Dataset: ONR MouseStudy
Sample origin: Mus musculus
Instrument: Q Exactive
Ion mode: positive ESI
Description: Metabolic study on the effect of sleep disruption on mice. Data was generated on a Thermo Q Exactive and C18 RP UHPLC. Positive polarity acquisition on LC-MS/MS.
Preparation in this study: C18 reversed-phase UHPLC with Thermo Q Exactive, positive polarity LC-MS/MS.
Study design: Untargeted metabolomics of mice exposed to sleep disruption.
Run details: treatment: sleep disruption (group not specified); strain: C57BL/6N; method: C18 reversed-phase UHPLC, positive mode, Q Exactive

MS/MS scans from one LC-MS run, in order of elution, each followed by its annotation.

spec = Spectrum(title=1, parent_mz=379.2077, charge_state="1+", rt_seconds=112, peaks=[(70.0655, 185, "C4H8N+"), (72.0811, 464, "C4H10N+"), (84.0809, 155, "C5H10N+"), (86.0966, 597, "C5H12N+"), (114.0914, 999, "C6H12NO+"), (115.0948, 73), (116.0707, 110, "C5H10NO2+"), (120.0808, 406, "C8H10N+"), (136.0757, 81, "C8H10NO+"), (217.1549, 128, "C10H21N2O3+"), (233.1650, 145, "C14H21N2O+"), (259.1650, 517, "C12H23N2O4+"), (260.1683, 79), (295.1649, 84, "C15H23N2O4+ (CH8O4 lost)")])
C16H31N2O8+; most likely C16H30N2O8 as [M+H]+. No structure assigned. Likely class: Carboxylic acids and derivatives.

spec = Spectrum(title=2, parent_mz=334.1764, charge_state="1+", rt_seconds=113, peaks=[(70.0655, 406, "C4H8N+"), (72.0811, 415, "C4H10N+"), (74.0604, 140, "C3H8NO+"), (84.0809, 331, "C5H10N+"), (86.0965, 999, "C5H12N+"), (116.0706, 874, "C5H10NO2+"), (120.0807, 574, "C8H10N+"), (129.1022, 277, "C6H13N2O+"), (173.1286, 297, "C8H17N2O2+"), (191.1179, 313, "C11H15N2O+"), (274.1912, 103), (289.2016, 430), (291.1696, 186, "C16H23N2O3+ (HNCO lost)"), (334.1753, 202, "precursor")])
Ion formula C17H24N3O4+; adduct and structure open.

spec = Spectrum(title=3, parent_mz=273.1234, charge_state="1+", rt_seconds=114, peaks=[(70.0655, 66, "C4H8N+"), (72.0811, 30, "C4H10N+"), (84.0809, 60, "C5H10N+"), (86.0965, 75, "C5H12N+"), (114.0914, 29, "C6H12NO+"), (182.0834, 33, "C12H10N2+•"), (195.0915, 58, "C13H11N2+ (C2H6O3 lost)"), (209.1075, 43, "C14H13N2+ (CH2O2 + H2O lost)"), (228.1236, 28), (228.1590, 43), (237.1022, 79, "C15H13N2O+ (2 H2O lost)"), (255.1125, 136, "C15H15N2O2+ (H2O lost)"), (256.1173, 34), (273.1231, 999, "precursor")])
C15H17N2O3+; most likely C15H16N2O3 as [M+H]+. No structure assigned.
Structure candidates for C15H16N2O3 [M+H]+, most likely first: 0.13 4-(9H-Pyrido[3,4-b]indol-1-yl)-1,2,4-butanetriol, OCC(O)CC(O)c1nccc2c1[nH]c1ccccc12 | 0.05 OCC(O)C(O)Cc1nccc2c1[nH]c1ccccc12 (in silico) | 0.82 something else

spec = Spectrum(title=4, parent_mz=302.2070, charge_state="1+", rt_seconds=114, peaks=[(70.0655, 197, "C4H8N+"), (72.0811, 999, "C4H10N+"), (84.0809, 249, "C5H10N+"), (86.0965, 590, "C5H12N+"), (116.0706, 92, "C5H10NO2+"), (120.0808, 185, "C8H10N+"), (129.1022, 139, "C6H13N2O+"), (132.1019, 239, "C6H14NO2+"), (142.1228, 84, "C8H16NO+"), (143.1179, 524, "C7H15N2O+"), (158.1177, 84, "C8H16NO2+"), (171.1129, 393, "C8H15N2O2+"), (203.1393, 259, "C9H19N2O3+ (C5H9NO lost)"), (275.0695, 102)])
C14H28N3O4+; most likely C14H27N3O4 as [M+H]+. No structure assigned.
Structure candidates for C14H27N3O4 [M+H]+, most likely first: 0.17 Ala-Val-Ile, CCC(C)C(NC(=O)C(NC(=O)C(C)N)C(C)C)C(=O)O | 0.12 Ala-Val-Leu, CC(C)CC(NC(=O)C(NC(=O)C(C)N)C(C)C)C(=O)O | 0.71 something else

spec = Spectrum(title=5, parent_mz=180.1017, charge_state="1+", rt_seconds=115, peaks=[(55.0548, 278, "C4H7+"), (59.0497, 53, "C3H7O+"), (80.0497, 999, "C5H6N+"), (81.0529, 53), (83.0493, 155, "C5H7O+ (C5H7NO lost)"), (94.0652, 112, "C6H8N+ (C4H6O2 lost)"), (101.0598, 540, "C5H9O2+ (C5H5N lost)"), (107.0491, 67, "C7H7O+ (C3H7NO lost)"), (120.0526, 64), (120.0809, 96, "C8H10N+ (C2H4O2 lost)"), (121.0647, 61, "C8H9O+ (C2H5NO lost)"), (135.0803, 52, "C9H11O+ (CH3NO lost)"), (150.0915, 133, "C9H12NO+ (CH2O lost)"), (180.1019, 996, "precursor")])
Ion formula C10H14NO2+; adduct and structure open. May be an in-source fragment.

spec = Spectrum(title=6, parent_mz=313.1389, charge_state="1+", rt_seconds=116, peaks=[(70.0654, 93, "C4H8N+"), (84.0809, 86, "C5H10N+"), (86.0965, 117, "C5H12N+"), (164.1071, 220, "C10H14NO+"), (208.0969, 504, "C11H14NO3+"), (210.1125, 327, "C11H16NO3+"), (235.1078, 229, "C12H15N2O3+ (C2H6O3 lost)"), (236.0918, 999, "C12H14NO4+ (C2H7NO2 lost)"), (237.0952, 140), (250.1072, 294, "C13H16NO4+ (CH5NO2 lost)"), (253.1182, 467, "C12H17N2O4+ (C2H4O2 lost)"), (260.0915, 395, "C14H14NO4+ (2 H2O + NH3 lost)"), (278.1019, 899, "C14H16NO5+ (H2O + NH3 lost)"), (279.1053, 161)])
Ion formula C14H21N2O6+; adduct and structure open.

spec = Spectrum(title=7, parent_mz=219.1131, charge_state="1+", rt_seconds=116, peaks=[(120.0808, 999, "C8H10N+ (C4H5NO2 lost)"), (121.0842, 88), (146.0964, 98, "C10H12N+ (C2H3NO2 lost)"), (174.0913, 63, "C11H12NO+ (CH3NO lost)"), (191.1179, 115, "C11H15N2O+ (CO lost)"), (219.1131, 194, "precursor")])
Ion formula C12H15N2O2+; adduct and structure open. Likely class: Carboxylic acids and derivatives.
Structure candidates for C12H14N2O2 [M+H]+, most likely first: 0.46 Cyclo(L-Phe-Ala), CC1NC(=O)C(Cc2ccccc2)NC1=O | 0.54 something else

spec = Spectrum(title=8, parent_mz=304.1641, charge_state="1+", rt_seconds=117, peaks=[(55.0548, 70, "C4H7+"), (72.0811, 999, "C4H10N+ valine immonium"), (84.0810, 54, "C5H10N+"), (86.0965, 131, "C5H12N+"), (120.0809, 48, "C8H10N+"), (127.0867, 54, "C6H11N2O+"), (144.1019, 67, "C7H14NO2+"), (146.0602, 96, "C9H8NO+"), (188.0707, 877, "C11H10NO2+ (piece *C(Cc1c[nH]c2ccccc12)C(=O)O)"), (189.0741, 108), (205.0973, 608, "C11H13N2O2+ (piece *NC(Cc1c[nH]c2ccccc12)C(=O)O)"), (206.1007, 86), (269.1743, 112), (304.1655, 120, "precursor")])
Val-trp, C16H21N3O3, [M+H]+, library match (level 2). SMILES CC(C)C(N)C(=O)NC(Cc1c[nH]c2ccccc12)C(=O)O No standard was run, so an isomer is possible.

spec = Spectrum(title=9, parent_mz=269.1743, charge_state="1+", rt_seconds=117, peaks=[(81.0700, 226, "C6H9+"), (95.0855, 240, "C7H11+"), (107.0855, 232, "C8H11+"), (133.1012, 237), (135.0804, 301, "C9H11O+"), (151.1118, 240, "C10H15O+"), (173.1325, 242, "C13H17+ (C2H8O4 lost)"), (179.1066, 325, "C11H15O2+ (C4H10O2 lost)"), (191.1430, 299, "C13H19O+ (C2H6O3 lost)"), (193.1223, 262, "C12H17O2+ (C3H8O2 lost)"), (215.1432, 240, "C15H19O+ (3 H2O lost)"), (233.1536, 562, "C15H21O2+ (2 H2O lost)"), (251.1640, 358, "C15H23O3+ (H2O lost)"), (269.1743, 999, "precursor")])
Ion formula C15H25O4+; adduct and structure open.

spec = Spectrum(title=10, parent_mz=325.1754, charge_state="1+", rt_seconds=117, peaks=[(55.0548, 27, "C4H7+"), (83.0492, 13, "C5H7O+"), (101.0598, 37, "C5H9O2+"), (112.0757, 11, "C6H10NO+"), (125.0710, 14, "C6H9N2O+"), (126.0551, 15, "C6H8NO2+"), (130.0863, 15, "C6H12NO2+"), (207.1129, 90, "C11H15N2O2+"), (208.1161, 10), (225.1235, 111, "C11H17N2O3+"), (226.1271, 14), (307.1644, 50, "C16H23N2O4+ (H2O lost)"), (308.1675, 8), (325.1757, 999, "precursor")])
Ion formula probably C16H25N2O5+.

spec = Spectrum(title=11, parent_mz=248.1652, charge_state="1+", rt_seconds=119, peaks=[(55.0548, 68, "C4H7+"), (83.0493, 37, "C5H7O+"), (84.0809, 35, "C5H10N+"), (86.0965, 34, "C5H12N+"), (101.0598, 105, "C5H9O2+"), (120.0807, 45, "C8H10N+"), (124.0869, 37), (130.0652, 41, "C9H8N+"), (135.1166, 35, "C10H15+"), (147.0918, 50), (148.1121, 331, "C10H14N+"), (149.1164, 34), (225.0914, 41), (248.1651, 999, "precursor")])
Ion formula C15H22NO2+; adduct and structure open.

spec = Spectrum(title=12, parent_mz=277.1544, charge_state="1+", rt_seconds=119, peaks=[(86.0965, 332, "C5H12N+"), (107.0491, 262, "C7H7O+"), (114.0914, 58, "C6H12NO+"), (136.0757, 999, "C8H10NO+"), (137.0791, 88), (171.1129, 181, "C8H15N2O2+"), (204.1383, 94, "C13H18NO+ (C2H3NO2 lost)"), (232.1333, 67, "C14H18NO2+ (CH3NO lost)"), (249.1596, 130, "C14H21N2O2+ (CO lost)"), (277.1543, 336, "precursor")])
Level 2: Cyclo(Tyr-Leu) | C15H20N2O3 | [M+H]+ | CC(C)CC1NC(=O)C(Cc2ccc(O)cc2)NC1=O Isomers are not excluded. Class: Carboxylic acids and derivatives.

spec = Spectrum(title=13, parent_mz=377.1456, charge_state="1+", rt_seconds=121, peaks=[(57.0340, 74, "C3H5O+"), (69.0338, 125, "C4H5O+"), (70.0655, 102), (71.0495, 45, "C4H7O+"), (81.0337, 47, "C5H5O+"), (99.0441, 92, "C5H7O2+"), (172.0869, 75, "C10H10N3+"), (185.0921, 78), (216.0771, 48, "C11H10N3O2+"), (243.0877, 999), (244.0911, 138), (323.1966, 44), (359.1351, 50, "C17H19N4O5+ (H2O lost)"), (377.1458, 927, "precursor")])
Neutral formula C17H20N4O6 ([M+H]+); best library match Riboflavin, SMILES Cc1cc2nc3c(=O)[nH]c(=O)nc-3n(CC(O)C(O)C(O)CO)c2cc1C.

spec = Spectrum(title=14, parent_mz=275.1389, charge_state="1+", rt_seconds=122, peaks=[(70.0654, 130, "C4H8N+"), (84.0810, 486, "C5H10N+"), (86.0966, 88, "C5H12N+"), (101.0598, 159, "C5H9O2+"), (112.0757, 980, "C6H10NO+"), (130.0654, 142, "C9H8N+"), (130.0863, 736, "C6H12NO2+"), (140.0706, 999, "C7H10NO2+"), (146.0925, 99), (159.0918, 396, "C10H11N2+"), (184.0759, 168, "C12H10NO+ (C3H9NO2 lost)"), (202.0862, 389, "C12H12NO2+ (C3H7NO lost)"), (257.1284, 443, "C15H17N2O2+ (H2O lost)"), (275.1384, 276, "precursor")])
C15H19N2O3+; most likely C15H18N2O3 as [M+H]+. No structure assigned.
Structure candidates for C15H18N2O3 [M+H]+, most likely first: 0.10 O=C(O)CCCCNCC(=O)c1c[nH]c2ccccc12 (in silico) | 0.90 something else

spec = Spectrum(title=15, parent_mz=245.1855, charge_state="1+", rt_seconds=128, peaks=[(69.0702, 55, "C5H9+"), (72.0811, 114, "C4H10N+"), (86.0965, 999, "C5H12N+"), (87.0997, 50), (132.1019, 250, "C6H14NO2+"), (147.1168, 45), (177.0222, 44), (193.1223, 71), (245.1861, 43, "precursor")])
H-Leu-Ile-OH, C12H24N2O3, [M+H]+, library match (level 2). SMILES CCC(C)C(NC(=O)C(N)CC(C)C)C(=O)O Isomers are not excluded. Compound class: Carboxylic acids and derivatives.

spec = Spectrum(title=16, parent_mz=253.1796, charge_state="1+", rt_seconds=129, peaks=[(81.0701, 458, "C6H9+"), (95.0855, 999, "C7H11+"), (107.0855, 470, "C8H11+"), (109.1012, 659, "C8H13+"), (119.0855, 367, "C9H11+"), (133.1012, 223), (135.1168, 215, "C10H15+"), (136.0757, 230), (173.1326, 224, "C13H17+ (C2H8O3 lost)"), (175.1481, 333, "C13H19+ (C2H6O3 lost)"), (191.1430, 343, "C13H19O+ (C2H6O2 lost)"), (217.1589, 264, "C15H21O+ (2 H2O lost)"), (223.1694, 521, "C14H23O2+ (CH2O lost)"), (235.1692, 869, "C15H23O2+ (H2O lost)")])
C15H25O3+; most likely C15H24O3 as [M+H]+. No structure assigned.

spec = Spectrum(title=17, parent_mz=223.1693, charge_state="1+", rt_seconds=129, peaks=[(67.0546, 105, "C5H7+"), (81.0701, 533, "C6H9+"), (93.0699, 95, "C7H9+"), (95.0855, 999, "C7H11+"), (96.0888, 77), (107.0855, 352, "C8H11+"), (109.1012, 387, "C8H13+"), (121.1012, 102), (123.1168, 303, "C9H15+"), (163.1481, 273, "C12H19+ (C2H4O2 lost)"), (177.1637, 62, "C13H21+ (CH2O2 lost)"), (187.1481, 69, "C14H19+ (2 H2O lost)"), (205.1587, 97, "C14H21O+ (H2O lost)"), (223.1691, 275, "precursor")])
Ion formula C14H23O2+; adduct and structure open.

spec = Spectrum(title=18, parent_mz=258.2061, charge_state="1+", rt_seconds=129, peaks=[(70.0655, 29, "C4H8N+"), (222.1854, 79, "C14H24NO+ (2 H2O lost)"), (240.1958, 454, "C14H26NO2+ (H2O lost)"), (241.1990, 78), (258.2061, 999, "precursor")])
Ion formula C14H28NO3+; adduct and structure open.

spec = Spectrum(title=19, parent_mz=416.2270, charge_state="1+", rt_seconds=130, peaks=[(70.0654, 360), (72.0811, 395), (84.0809, 313), (86.0965, 999), (116.0706, 321), (123.1169, 280, "C9H15+"), (202.1073, 868, "C9H16NO4+"), (216.1231, 312, "C10H18NO4+"), (271.1688, 198, "C18H23O2+"), (317.1744, 402, "C19H25O4+ (CH9NO4 lost)"), (345.1694, 358, "C20H25O5+ (H9NO3 lost)"), (363.1805, 325, "C20H27O6+ (2 H2O + NH3 lost)"), (381.1905, 539, "C20H29O7+ (H2O + NH3 lost)"), (416.2275, 395, "precursor")])
Ion formula C20H34NO8+; adduct and structure open.

spec = Spectrum(title=20, parent_mz=316.2227, charge_state="1+", rt_seconds=131, peaks=[(86.0965, 908, "C5H12N+"), (87.0997, 44), (132.1019, 63, "C6H14NO2+"), (157.1336, 999, "C8H17N2O+"), (158.1372, 89), (185.1284, 277, "C9H17N2O2+")])
C15H30N3O4+; most likely C15H29N3O4 as [M+H]+. No structure assigned.
Structure candidates for C15H29N3O4 [M+H]+, most likely first: 0.08 Ala-Ile-Ile, CCC(C)C(NC(=O)C(NC(=O)C(C)N)C(C)CC)C(=O)O | 0.06 Ala-Ile-Leu, CCC(C)C(NC(=O)C(C)N)C(=O)NC(CC(C)C)C(=O)O | 0.05 Ala-Leu-Ile, CCC(C)C(NC(=O)C(CC(C)C)NC(=O)C(C)N)C(=O)O | 0.03 Ala-Leu-Leu, CC(C)CC(NC(=O)C(CC(C)C)NC(=O)C(C)N)C(=O)O | 0.78 something else
